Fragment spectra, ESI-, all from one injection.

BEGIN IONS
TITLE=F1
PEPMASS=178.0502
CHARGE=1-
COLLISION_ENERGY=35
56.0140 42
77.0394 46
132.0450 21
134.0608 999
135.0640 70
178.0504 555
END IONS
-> Composition C9H8NO3-; not identified further. RT = 430 s.
Assigned peaks: 56.0140 = C2H2NO-; 77.0394 = C6H5-; 134.0608 = C8H8NO- loss of CO2; 178.0504 = C9H8NO3- precursor

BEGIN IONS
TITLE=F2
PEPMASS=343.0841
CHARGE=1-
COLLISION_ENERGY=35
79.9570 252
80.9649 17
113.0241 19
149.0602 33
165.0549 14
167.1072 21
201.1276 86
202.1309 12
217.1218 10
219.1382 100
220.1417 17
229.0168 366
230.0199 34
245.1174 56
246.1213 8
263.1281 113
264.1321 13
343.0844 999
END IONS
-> Likely formula C15H20O7S ([M-H]-, ion C15H19O7S-). RT = 430 s.
Ranked candidates for C15H20O7S [M-H]-: gamma-CEHC sulfate, Cc1c(OS(=O)(=O)O)cc2c(c1C)OC(C)(CCC(=O)O)CC2: 15%; none of these: 85%
Assigned peaks: 80.9649 = HO3S-; 113.0241 = C5H5O3-; 149.0602 = C9H9O2-; 167.1072 = C10H15O2-; 201.1276 = C14H17O-; 219.1382 = C14H19O2-; 229.0168 = C9H9O5S-; 245.1174 = C15H17O3- loss of H2O4S; 263.1281 = C15H19O4- loss of SO3; 343.0844 = C15H19O7S- precursor

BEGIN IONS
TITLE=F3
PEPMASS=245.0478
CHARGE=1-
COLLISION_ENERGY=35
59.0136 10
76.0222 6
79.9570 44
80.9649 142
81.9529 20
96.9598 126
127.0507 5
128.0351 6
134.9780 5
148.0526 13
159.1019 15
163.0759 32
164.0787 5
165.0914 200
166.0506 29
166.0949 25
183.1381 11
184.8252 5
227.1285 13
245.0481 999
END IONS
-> Likely formula C10H14O5S ([M-H]-, ion C10H13O5S-). Class: Organic sulfuric acids and derivatives. RT = 430 s.
Assigned peaks: 59.0136 = C2H3O2-; 80.9649 = HO3S-; 96.9598 = HO4S-; 163.0759 = C10H11O2- loss of H2O3S; 165.0914 = C10H13O2- loss of SO3; 245.0481 = C10H13O5S- precursor

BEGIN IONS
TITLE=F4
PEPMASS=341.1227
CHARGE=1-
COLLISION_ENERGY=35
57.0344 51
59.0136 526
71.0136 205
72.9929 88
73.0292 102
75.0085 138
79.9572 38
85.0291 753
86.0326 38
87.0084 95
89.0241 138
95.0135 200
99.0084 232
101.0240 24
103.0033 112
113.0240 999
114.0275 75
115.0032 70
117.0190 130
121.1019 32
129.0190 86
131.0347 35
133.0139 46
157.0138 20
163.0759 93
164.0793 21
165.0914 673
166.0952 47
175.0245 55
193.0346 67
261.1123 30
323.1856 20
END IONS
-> Likely formula C16H22O8 ([M-H]-, ion C16H21O8-). RT = 430 s.
Assigned peaks: 57.0344 = C3H5O-; 59.0136 = C2H3O2-; 71.0136 = C3H3O2-; 72.9929 = C2HO3-; 73.0292 = C3H5O2-; 75.0085 = C2H3O3-; 85.0291 = C4H5O2-; 87.0084 = C3H3O3-; 89.0241 = C3H5O3-; 95.0135 = C5H3O2-; 99.0084 = C4H3O3-; 103.0033 = C3H3O4-; 113.0240 = C5H5O3-; 115.0032 = C4H3O4-; 117.0190 = C4H5O4-; 129.0190 = C5H5O4-; 133.0139 = C4H5O5-; 163.0759 = C10H11O2-; 165.0914 = C10H13O2-; 175.0245 = C6H7O6-; 193.0346 = C6H9O7-

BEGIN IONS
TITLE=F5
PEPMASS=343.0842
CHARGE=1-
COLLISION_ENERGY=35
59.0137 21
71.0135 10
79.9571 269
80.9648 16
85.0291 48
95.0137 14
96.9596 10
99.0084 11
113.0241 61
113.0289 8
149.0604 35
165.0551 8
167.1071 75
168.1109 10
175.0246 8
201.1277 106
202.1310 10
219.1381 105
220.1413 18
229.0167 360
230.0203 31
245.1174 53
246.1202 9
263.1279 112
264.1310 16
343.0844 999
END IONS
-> Likely formula C15H20O7S ([M-H]-, ion C15H19O7S-). RT = 431 s.
Ranked candidates for C15H20O7S [M-H]-: gamma-CEHC sulfate, Cc1c(OS(=O)(=O)O)cc2c(c1C)OC(C)(CCC(=O)O)CC2: 15%; none of these: 85%
Assigned peaks: 59.0137 = C2H3O2-; 80.9648 = HO3S-; 85.0291 = C4H5O2-; 113.0241 = C5H5O3-; 149.0604 = C9H9O2-; 167.1071 = C10H15O2-; 201.1277 = C14H17O-; 219.1381 = C14H19O2-; 229.0167 = C9H9O5S-; 245.1174 = C15H17O3- loss of H2O4S; 263.1279 = C15H19O4- loss of SO3; 343.0844 = C15H19O7S- precursor

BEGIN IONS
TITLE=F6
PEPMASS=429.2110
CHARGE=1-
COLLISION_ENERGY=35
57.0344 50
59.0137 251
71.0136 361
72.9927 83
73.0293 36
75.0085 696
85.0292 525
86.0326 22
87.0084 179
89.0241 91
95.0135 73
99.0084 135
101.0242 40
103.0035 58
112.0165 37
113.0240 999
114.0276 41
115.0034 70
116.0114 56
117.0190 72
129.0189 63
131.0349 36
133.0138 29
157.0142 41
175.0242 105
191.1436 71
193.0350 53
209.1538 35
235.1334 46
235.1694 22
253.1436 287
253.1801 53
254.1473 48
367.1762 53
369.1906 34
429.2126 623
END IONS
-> Likely formula C21H34O9 ([M-H]-, ion C21H33O9-). RT = 430 s.
Assigned peaks: 57.0344 = C3H5O-; 59.0137 = C2H3O2-; 71.0136 = C3H3O2-; 72.9927 = C2HO3-; 75.0085 = C2H3O3-; 85.0292 = C4H5O2-; 87.0084 = C3H3O3-; 89.0241 = C3H5O3-; 95.0135 = C5H3O2-; 99.0084 = C4H3O3-; 101.0242 = C4H5O3-; 103.0035 = C3H3O4-; 113.0240 = C5H5O3-; 115.0034 = C4H3O4-; 117.0190 = C4H5O4-; 129.0189 = C5H5O4-; 157.0142 = C6H5O5-; 175.0242 = C6H7O6-; 191.1436 = C13H19O-; 193.0350 = C6H9O7-; 235.1334 = C14H19O3-; 253.1436 = C14H21O4-; 253.1801 = C15H25O3-; 429.2126 = C21H33O9- precursor

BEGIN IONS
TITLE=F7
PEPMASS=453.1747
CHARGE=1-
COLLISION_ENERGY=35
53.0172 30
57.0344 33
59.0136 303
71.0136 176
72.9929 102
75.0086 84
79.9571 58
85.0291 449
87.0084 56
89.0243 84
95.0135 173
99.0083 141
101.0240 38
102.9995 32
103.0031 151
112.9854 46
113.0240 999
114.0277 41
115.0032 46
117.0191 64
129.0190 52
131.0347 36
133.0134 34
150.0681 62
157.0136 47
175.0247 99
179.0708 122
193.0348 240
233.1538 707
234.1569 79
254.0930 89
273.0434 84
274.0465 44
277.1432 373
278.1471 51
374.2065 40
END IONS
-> C22H30O10, [M-H]-: alpha-CEHC glucuronide or an isomer (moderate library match). Cc1c(C)c2c(c(C)c1OC1OC(C(=O)O)C(O)C(O)C1O)CCC(C)(CCC(=O)O)O2. Belongs to Organooxygen compounds. RT = 431 s.
Assigned peaks: 59.0136 = C2H3O2-; 71.0136 = C3H3O2-; 72.9929 = C2HO3-; 75.0086 = C2H3O3-; 85.0291 = C4H5O2-; 87.0084 = C3H3O3-; 95.0135 = C5H3O2-; 99.0083 = C4H3O3-; 103.0031 = C3H3O4-; 113.0240 = C5H5O3-; 117.0191 = C4H5O4-; 129.0190 = C5H5O4-; 175.0247 = C6H7O6-; 233.1538 = C15H21O2-; 277.1432 = C16H21O4-

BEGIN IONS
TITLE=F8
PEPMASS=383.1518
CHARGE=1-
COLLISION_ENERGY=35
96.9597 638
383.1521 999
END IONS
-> Likely formula C19H28O6S ([M-H]-, ion C19H27O6S-). Class: Steroids and steroid derivatives. RT = 431 s.
Ranked candidates for C19H28O6S [M-H]-: 3beta-sulfooxy-16alpha-hydroxy-androst-5-en-17-one, CC12CCC3C(CC=C4CC(OS(=O)(=O)O)CCC43C)C1CC(O)C2=O: 22%; CC12CCC3C(C(O)C=C4CC(OS(=O)(=O)O)CCC43C)C1CCC2=O: 6%; 11-ketoetiocholanolone sulfate, CC12CC(=O)C3C(CCC4CC(OS(=O)(=O)O)CCC43C)C1CCC2=O: 5%; 19-hydroxy-17-oxoandrost-5-en-3-yl sulfuric acid, CC12CCC3C(CC=C4CC(OS(=O)(=O)O)CCC43CO)C1CCC2=O: 4%; CC12CCC3C(CC=C4CC(O)(OS(=O)(=O)O)CCC43C)C1CCC2=O: 4%; none of these: 59%
Assigned peaks: 96.9597 = HO4S-; 383.1521 = C19H27O6S- precursor

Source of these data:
Mass spectrometer: Thermo Orbitrap Exploris 480
This injection: run type: pooled QC; material: Urine; sample source: Solvent Mixture; chromatography: Reversed phase; ACQUITY UPLC HSS C18 (100 x 2.1mm,1.8um)
Title: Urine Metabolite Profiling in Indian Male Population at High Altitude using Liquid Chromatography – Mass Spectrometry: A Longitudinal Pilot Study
